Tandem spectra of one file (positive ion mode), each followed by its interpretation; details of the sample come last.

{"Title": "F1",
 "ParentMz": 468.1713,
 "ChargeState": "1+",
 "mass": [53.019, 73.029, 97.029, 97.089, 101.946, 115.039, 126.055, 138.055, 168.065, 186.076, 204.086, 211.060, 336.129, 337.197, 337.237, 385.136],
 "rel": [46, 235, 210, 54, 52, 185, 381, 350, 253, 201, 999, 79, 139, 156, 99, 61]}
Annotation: Composition C18H30NO13+; not identified further. Class: Organooxygen compounds. Estimated probability 0.97. RT = 4.4 min.
Assigned peaks: 73.029 C3H5O2+; 97.029 C5H5O2+; 115.039 C5H7O3+; 126.055 C6H8NO2+; 138.055 C7H8NO2+; 168.065 C8H10NO3+; 186.076 C8H12NO4+; 204.086 C8H14NO5+; 211.060 C10H11O5+; 336.129 C13H22NO9+ (C5H8O4 lost)

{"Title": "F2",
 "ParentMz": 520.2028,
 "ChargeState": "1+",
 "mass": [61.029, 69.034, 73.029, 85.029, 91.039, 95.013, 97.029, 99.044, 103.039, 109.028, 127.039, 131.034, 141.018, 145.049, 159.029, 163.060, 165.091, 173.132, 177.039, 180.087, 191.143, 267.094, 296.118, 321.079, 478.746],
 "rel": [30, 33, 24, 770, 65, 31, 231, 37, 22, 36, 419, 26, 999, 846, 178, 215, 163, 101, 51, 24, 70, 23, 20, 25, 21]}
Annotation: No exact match. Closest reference: 2-(hydroxymethyl)-6-[[3,4,5-trihydroxy-6-(4-prop-2-enylphenoxy)oxan-2-yl]methoxy]oxane-3,4,5-triol, C=CCc1ccc(OC2OC(COC3OC(CO)C(O)C(O)C3O)C(O)C(O)C2O)cc1 ([M+NH4]+ 476.2126), shifted by +43.9898 (+CO2). Ion C22H34NO13+, neutral C22H30O13. The link is tentative. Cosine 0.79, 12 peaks. RT = 4.4 min.
Assigned peaks: 73.029 C3H5O2+; 85.029 C4H5O2+; 91.039 C3H7O3+; 97.029 C5H5O2+; 99.044 C5H7O2+; 103.039 C4H7O3+; 109.028 C6H5O2+; 127.039 C6H7O3+; 131.034 C5H7O4+; 141.018 C6H5O4+; 145.049 C6H9O4+; 159.029 C6H7O5+; 163.060 C6H11O5+

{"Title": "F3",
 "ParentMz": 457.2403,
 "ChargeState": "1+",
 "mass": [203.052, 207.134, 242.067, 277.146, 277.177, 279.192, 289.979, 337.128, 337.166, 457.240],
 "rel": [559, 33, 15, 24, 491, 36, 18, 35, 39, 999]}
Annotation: C21H38NaO9+; most likely C21H38O9 as [M+Na]+. No structure assigned. Class: Prenol lipids. Estimated probability 0.99. RT = 4.4 min.
Assigned peaks: 203.052 C6H12NaO6+; 207.134 C11H20NaO2+; 277.177 C15H26NaO3+ (C6H12O6 lost); 279.192 C15H28NaO3+ (C6H10O6 lost); 337.166 C18H25O6+ (C3H13NaO3 lost); 457.240 precursor

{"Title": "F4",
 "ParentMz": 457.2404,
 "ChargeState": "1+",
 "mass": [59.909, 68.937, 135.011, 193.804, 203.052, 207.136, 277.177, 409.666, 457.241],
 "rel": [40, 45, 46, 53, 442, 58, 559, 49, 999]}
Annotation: C21H38NaO9+; most likely C21H38O9 as [M+Na]+. No structure assigned. Class: Prenol lipids. Estimated probability 0.98. RT = 4.4 min.
Assigned peaks: 203.052 C6H12NaO6+; 207.136 C11H20NaO2+; 277.177 C15H26NaO3+ (C6H12O6 lost); 457.241 precursor

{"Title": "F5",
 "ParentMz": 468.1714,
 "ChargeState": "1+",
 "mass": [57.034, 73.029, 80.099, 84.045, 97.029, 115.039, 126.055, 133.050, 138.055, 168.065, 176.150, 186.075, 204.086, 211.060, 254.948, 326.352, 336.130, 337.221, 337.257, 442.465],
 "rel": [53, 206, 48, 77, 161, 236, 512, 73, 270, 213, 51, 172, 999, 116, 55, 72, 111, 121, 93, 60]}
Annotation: Composition C18H30NO13+; not identified further. Estimated probability 0.97. RT = 4.4 min.
Assigned peaks: 57.034 C3H5O+; 73.029 C3H5O2+; 84.045 C4H6NO+; 97.029 C5H5O2+; 115.039 C5H7O3+; 126.055 C6H8NO2+; 133.050 C5H9O4+; 138.055 C7H8NO2+; 168.065 C8H10NO3+; 186.075 C8H12NO4+; 204.086 C8H14NO5+; 211.060 C10H11O5+; 336.130 C13H22NO9+ (C5H8O4 lost)

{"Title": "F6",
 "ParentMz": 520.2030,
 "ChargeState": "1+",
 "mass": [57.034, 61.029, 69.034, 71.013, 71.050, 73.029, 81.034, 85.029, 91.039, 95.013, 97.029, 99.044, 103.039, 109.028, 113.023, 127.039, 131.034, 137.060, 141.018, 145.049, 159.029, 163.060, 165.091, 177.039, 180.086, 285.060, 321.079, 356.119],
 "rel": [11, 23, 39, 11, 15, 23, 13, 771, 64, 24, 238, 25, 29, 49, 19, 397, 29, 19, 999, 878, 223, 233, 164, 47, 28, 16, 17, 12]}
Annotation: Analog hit: 2-(hydroxymethyl)-6-[[3,4,5-trihydroxy-6-(4-prop-2-enylphenoxy)oxan-2-yl]methoxy]oxane-3,4,5-triol | C=CCc1ccc(OC2OC(COC3OC(CO)C(O)C(O)C3O)C(O)C(O)C2O)cc1 | [M+NH4]+ | delta +43.9898 | +CO2. So [M+NH4]+ of C22H30O13. Suggests a carboxyl group added. The formula is firmer than the structure. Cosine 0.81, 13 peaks. RT = 4.4 min.
Assigned peaks: 73.029 C3H5O2+; 81.034 C5H5O+; 85.029 C4H5O2+; 91.039 C3H7O3+; 97.029 C5H5O2+; 99.044 C5H7O2+; 103.039 C4H7O3+; 109.028 C6H5O2+; 127.039 C6H7O3+; 131.034 C5H7O4+; 141.018 C6H5O4+; 145.049 C6H9O4+; 159.029 C6H7O5+; 163.060 C6H11O5+

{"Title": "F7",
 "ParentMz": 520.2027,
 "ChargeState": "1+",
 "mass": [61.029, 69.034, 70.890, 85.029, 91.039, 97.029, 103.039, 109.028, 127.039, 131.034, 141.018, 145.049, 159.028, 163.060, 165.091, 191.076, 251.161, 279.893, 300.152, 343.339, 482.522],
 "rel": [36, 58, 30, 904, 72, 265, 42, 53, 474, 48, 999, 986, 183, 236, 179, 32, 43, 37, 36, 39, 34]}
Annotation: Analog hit: 2-(hydroxymethyl)-6-[[3,4,5-trihydroxy-6-(4-prop-2-enylphenoxy)oxan-2-yl]methoxy]oxane-3,4,5-triol | C=CCc1ccc(OC2OC(COC3OC(CO)C(O)C(O)C3O)C(O)C(O)C2O)cc1 | [M+NH4]+ | delta +43.9898 | +CO2. Ion C22H34NO13+, neutral C22H30O13. The scaffold is a hypothesis. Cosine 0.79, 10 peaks. RT = 4.4 min.
Assigned peaks: 85.029 C4H5O2+; 91.039 C3H7O3+; 97.029 C5H5O2+; 103.039 C4H7O3+; 109.028 C6H5O2+; 127.039 C6H7O3+; 131.034 C5H7O4+; 141.018 C6H5O4+; 145.049 C6H9O4+; 159.028 C6H7O5+; 163.060 C6H11O5+

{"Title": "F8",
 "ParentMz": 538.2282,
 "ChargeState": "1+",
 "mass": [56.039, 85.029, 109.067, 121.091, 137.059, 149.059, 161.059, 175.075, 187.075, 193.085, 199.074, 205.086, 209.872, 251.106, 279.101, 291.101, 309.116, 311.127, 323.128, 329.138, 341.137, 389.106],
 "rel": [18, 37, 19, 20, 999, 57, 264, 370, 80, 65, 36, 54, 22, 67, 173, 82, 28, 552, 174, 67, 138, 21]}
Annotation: C26H32O11, [M+NH4]+: Dehydrodiconiferyl alcohol 4-O-beta-D-glucopyranoside or an isomer (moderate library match). COc1cc(C2Oc3c(OC)cc(C=CCO)cc3C2CO)ccc1OC1OC(CO)C(O)C(O)C1O. Belongs to 2-arylbenzofuran flavonoids. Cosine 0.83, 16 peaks. RT = 4.4 min.
Assigned peaks: 85.029 C4H5O2+; 137.059 C8H9O2+; 149.059 C9H9O2+; 161.059 C10H9O2+; 175.075 C11H11O2+; 187.075 C12H11O2+; 193.085 C11H13O3+; 199.074 C13H11O2+; 205.086 C12H13O3+; 251.106 C17H15O2+; 279.101 C18H15O3+; 291.101 C19H15O3+; 311.127 C19H19O4+; 329.138 C19H21O5+; 341.137 C20H21O5+ (C6H15NO6 lost)

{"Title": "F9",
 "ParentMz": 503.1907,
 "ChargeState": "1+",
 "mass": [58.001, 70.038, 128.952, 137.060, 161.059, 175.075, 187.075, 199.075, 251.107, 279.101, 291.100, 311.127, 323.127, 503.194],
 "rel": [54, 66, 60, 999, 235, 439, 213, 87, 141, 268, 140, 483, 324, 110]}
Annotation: Composition C26H31O10+; not identified further. Estimated probability 1.00. RT = 4.4 min.
Assigned peaks: 137.060 C8H9O2+; 161.059 C10H9O2+; 175.075 C11H11O2+; 187.075 C12H11O2+; 199.075 C13H11O2+; 251.107 C17H15O2+; 279.101 C18H15O3+; 291.100 C19H15O3+; 311.127 C19H19O4+ (C7H12O6 lost); 323.127 C20H19O4+ (C6H12O6 lost); 503.194 precursor

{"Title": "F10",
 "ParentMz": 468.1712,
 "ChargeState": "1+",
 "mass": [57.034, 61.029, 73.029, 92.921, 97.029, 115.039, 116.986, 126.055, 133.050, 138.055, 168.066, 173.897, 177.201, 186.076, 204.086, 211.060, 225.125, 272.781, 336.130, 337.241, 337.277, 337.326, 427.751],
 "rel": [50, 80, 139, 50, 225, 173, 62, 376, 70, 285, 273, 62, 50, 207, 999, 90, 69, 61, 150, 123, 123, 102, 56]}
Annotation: Composition C18H30NO13+; not identified further. Class: Organooxygen compounds. Estimated probability 0.97. RT = 4.5 min.
Assigned peaks: 57.034 C3H5O+; 61.029 C2H5O2+; 73.029 C3H5O2+; 97.029 C5H5O2+; 115.039 C5H7O3+; 126.055 C6H8NO2+; 133.050 C5H9O4+; 138.055 C7H8NO2+; 168.066 C8H10NO3+; 186.076 C8H12NO4+; 204.086 C8H14NO5+; 211.060 C10H11O5+; 336.130 C13H22NO9+ (C5H8O4 lost)

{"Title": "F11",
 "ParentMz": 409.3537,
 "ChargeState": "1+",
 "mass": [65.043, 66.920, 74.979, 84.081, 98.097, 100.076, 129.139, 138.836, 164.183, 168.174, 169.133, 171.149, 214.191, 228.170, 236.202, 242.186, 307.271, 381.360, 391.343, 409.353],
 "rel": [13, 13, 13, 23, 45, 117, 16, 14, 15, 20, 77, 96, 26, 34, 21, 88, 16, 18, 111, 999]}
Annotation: C23H45N4O2+; most likely C23H44N4O2 as [M+H]+. No structure assigned. Estimated probability 0.90. RT = 4.5 min.
Assigned peaks: 84.081 C5H10N+; 98.097 C6H12N+; 100.076 C5H10NO+; 129.139 C7H17N2+; 168.174 C11H22N+; 169.133 C9H17N2O+; 171.149 C9H19N2O+; 214.191 C11H24N3O+ (C12H21NO lost); 228.170 C11H22N3O2+ (C12H23N lost); 236.202 C15H26NO+ (C8H19N3O lost); 242.186 C12H24N3O2+ (C11H21N lost); 381.360 C22H45N4O+ (CO lost); 391.343 C23H43N4O+ (H2O lost); 409.353 precursor

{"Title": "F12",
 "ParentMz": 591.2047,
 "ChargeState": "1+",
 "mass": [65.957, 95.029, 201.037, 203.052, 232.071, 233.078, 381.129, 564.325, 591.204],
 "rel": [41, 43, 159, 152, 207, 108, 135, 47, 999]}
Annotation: C27H36NaO13+; most likely C27H36O13 as [M+Na]+. No structure assigned. Estimated probability 0.93. RT = 4.5 min.
Assigned peaks: 201.037 C6H10NaO6+; 203.052 C6H12NaO6+; 232.071 C11H13NaO4+•; 233.078 C11H14NaO4+; 381.129 C20H22NaO6+; 591.204 precursor
Ranked candidates for C27H36O13 [M+Na]+: Guaiacylglycerol beta-sinapyl ether 7-O-glucoside, COc1cc(C(OC2OC(CO)C(O)C(O)C2O)C(CO)Oc2c(OC)cc(C=CCO)cc2OC)ccc1O: 0.46; COc1cc(C=CCO)ccc1OC(CO)C(OC1OC(CO)C(O)C(O)C1O)c1cc(OC)c(O)c(OC)c1: 0.13; Citrusin B, COc1cc(C(O)C(CO)Oc2c(OC)cc(C=CCO)cc2OC)ccc1OC1OC(CO)C(O)C(O)C1O: 0.06; other: 0.35

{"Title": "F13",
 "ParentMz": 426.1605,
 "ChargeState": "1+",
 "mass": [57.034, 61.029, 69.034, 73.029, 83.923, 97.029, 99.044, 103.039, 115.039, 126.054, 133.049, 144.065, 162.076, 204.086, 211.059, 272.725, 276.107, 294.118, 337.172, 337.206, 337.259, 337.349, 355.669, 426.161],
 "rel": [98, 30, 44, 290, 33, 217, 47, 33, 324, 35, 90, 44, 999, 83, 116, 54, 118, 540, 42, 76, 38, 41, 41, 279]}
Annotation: Composition C16H28NO12+; not identified further. Estimated probability 0.93. RT = 4.5 min.
Assigned peaks: 57.034 C3H5O+; 69.034 C4H5O+; 73.029 C3H5O2+; 97.029 C5H5O2+; 99.044 C5H7O2+; 115.039 C5H7O3+; 133.049 C5H9O4+; 144.065 C6H10NO3+; 162.076 C6H12NO4+; 204.086 C8H14NO5+; 211.059 C10H11O5+; 276.107 C11H18NO7+ (C5H10O5 lost); 294.118 C11H20NO8+ (C5H8O4 lost); 426.161 precursor

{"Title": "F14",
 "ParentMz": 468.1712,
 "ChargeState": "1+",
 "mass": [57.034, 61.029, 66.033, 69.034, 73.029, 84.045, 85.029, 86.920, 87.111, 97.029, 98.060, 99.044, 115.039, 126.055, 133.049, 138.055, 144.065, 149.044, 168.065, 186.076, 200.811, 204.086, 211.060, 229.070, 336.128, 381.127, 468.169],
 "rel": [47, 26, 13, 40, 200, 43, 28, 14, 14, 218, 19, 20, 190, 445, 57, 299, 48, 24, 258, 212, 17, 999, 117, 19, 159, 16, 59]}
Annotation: Composition C18H30NO13+; not identified further. Class: Organooxygen compounds. Estimated probability 0.97. RT = 4.5 min.
Assigned peaks: 57.034 C3H5O+; 73.029 C3H5O2+; 84.045 C4H6NO+; 97.029 C5H5O2+; 115.039 C5H7O3+; 126.055 C6H8NO2+; 133.049 C5H9O4+; 138.055 C7H8NO2+; 144.065 C6H10NO3+; 168.065 C8H10NO3+; 186.076 C8H12NO4+; 204.086 C8H14NO5+; 211.060 C10H11O5+; 336.128 C13H22NO9+ (C5H8O4 lost); 468.169 precursor

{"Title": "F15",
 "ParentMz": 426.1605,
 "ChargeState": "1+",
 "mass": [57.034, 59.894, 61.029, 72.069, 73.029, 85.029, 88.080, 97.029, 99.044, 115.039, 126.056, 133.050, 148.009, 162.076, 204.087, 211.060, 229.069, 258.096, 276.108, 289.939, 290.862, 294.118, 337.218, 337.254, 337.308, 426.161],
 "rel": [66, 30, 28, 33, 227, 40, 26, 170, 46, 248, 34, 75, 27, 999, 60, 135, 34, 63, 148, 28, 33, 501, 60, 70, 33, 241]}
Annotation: Composition C16H28NO12+; not identified further. Estimated probability 0.93. RT = 4.5 min.
Assigned peaks: 57.034 C3H5O+; 73.029 C3H5O2+; 85.029 C4H5O2+; 97.029 C5H5O2+; 99.044 C5H7O2+; 115.039 C5H7O3+; 133.050 C5H9O4+; 162.076 C6H12NO4+; 204.087 C8H14NO5+; 211.060 C10H11O5+; 258.096 C11H16NO6+ (C5H12O6 lost); 276.108 C11H18NO7+ (C5H10O5 lost); 294.118 C11H20NO8+ (C5H8O4 lost); 426.161 precursor

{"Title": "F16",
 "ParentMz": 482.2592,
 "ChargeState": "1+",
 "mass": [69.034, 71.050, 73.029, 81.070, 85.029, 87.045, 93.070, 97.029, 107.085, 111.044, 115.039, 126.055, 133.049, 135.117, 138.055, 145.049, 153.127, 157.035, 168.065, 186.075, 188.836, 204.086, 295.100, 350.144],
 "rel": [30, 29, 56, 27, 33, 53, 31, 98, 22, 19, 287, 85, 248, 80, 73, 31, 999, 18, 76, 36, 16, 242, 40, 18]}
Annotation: Composition C21H40NO11+; not identified further. Estimated probability 0.99. RT = 4.5 min.
Assigned peaks: 73.029 C3H5O2+; 87.045 C4H7O2+; 97.029 C5H5O2+; 115.039 C5H7O3+; 133.049 C5H9O4+; 135.117 C10H15+; 153.127 C10H17O+; 168.065 C8H10NO3+; 204.086 C8H14NO5+

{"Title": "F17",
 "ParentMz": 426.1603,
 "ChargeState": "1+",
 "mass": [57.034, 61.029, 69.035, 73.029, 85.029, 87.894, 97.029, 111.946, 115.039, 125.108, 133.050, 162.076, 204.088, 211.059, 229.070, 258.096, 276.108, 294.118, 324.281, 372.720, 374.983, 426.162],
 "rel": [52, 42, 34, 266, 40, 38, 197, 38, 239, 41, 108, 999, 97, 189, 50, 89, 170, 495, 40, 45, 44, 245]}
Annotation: Composition C16H28NO12+; not identified further. Estimated probability 0.93. RT = 4.5 min.
Assigned peaks: 57.034 C3H5O+; 61.029 C2H5O2+; 73.029 C3H5O2+; 85.029 C4H5O2+; 97.029 C5H5O2+; 115.039 C5H7O3+; 133.050 C5H9O4+; 162.076 C6H12NO4+; 211.059 C10H11O5+; 229.070 C10H13O6+ (C6H15NO6 lost); 258.096 C11H16NO6+ (C5H12O6 lost); 276.108 C11H18NO7+ (C5H10O5 lost); 294.118 C11H20NO8+ (C5H8O4 lost); 426.162 precursor

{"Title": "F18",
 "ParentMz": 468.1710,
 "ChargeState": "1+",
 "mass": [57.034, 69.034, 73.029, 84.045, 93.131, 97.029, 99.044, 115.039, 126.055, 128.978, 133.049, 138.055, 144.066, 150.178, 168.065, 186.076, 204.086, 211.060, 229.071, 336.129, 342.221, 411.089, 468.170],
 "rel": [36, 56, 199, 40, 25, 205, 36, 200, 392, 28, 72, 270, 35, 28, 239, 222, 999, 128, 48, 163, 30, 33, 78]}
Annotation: Composition C18H30NO13+; not identified further. Class: Organooxygen compounds. Estimated probability 0.97. RT = 4.5 min.
Assigned peaks: 69.034 C4H5O+; 73.029 C3H5O2+; 97.029 C5H5O2+; 115.039 C5H7O3+; 126.055 C6H8NO2+; 133.049 C5H9O4+; 138.055 C7H8NO2+; 168.065 C8H10NO3+; 186.076 C8H12NO4+; 204.086 C8H14NO5+; 211.060 C10H11O5+; 229.071 C10H13O6+; 336.129 C13H22NO9+ (C5H8O4 lost); 468.170 precursor

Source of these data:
Species: Albizia julibrissin
MS platform: Orbitrap Fusion
This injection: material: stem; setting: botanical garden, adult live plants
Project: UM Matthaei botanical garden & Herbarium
Tags: Plant peptides
Repository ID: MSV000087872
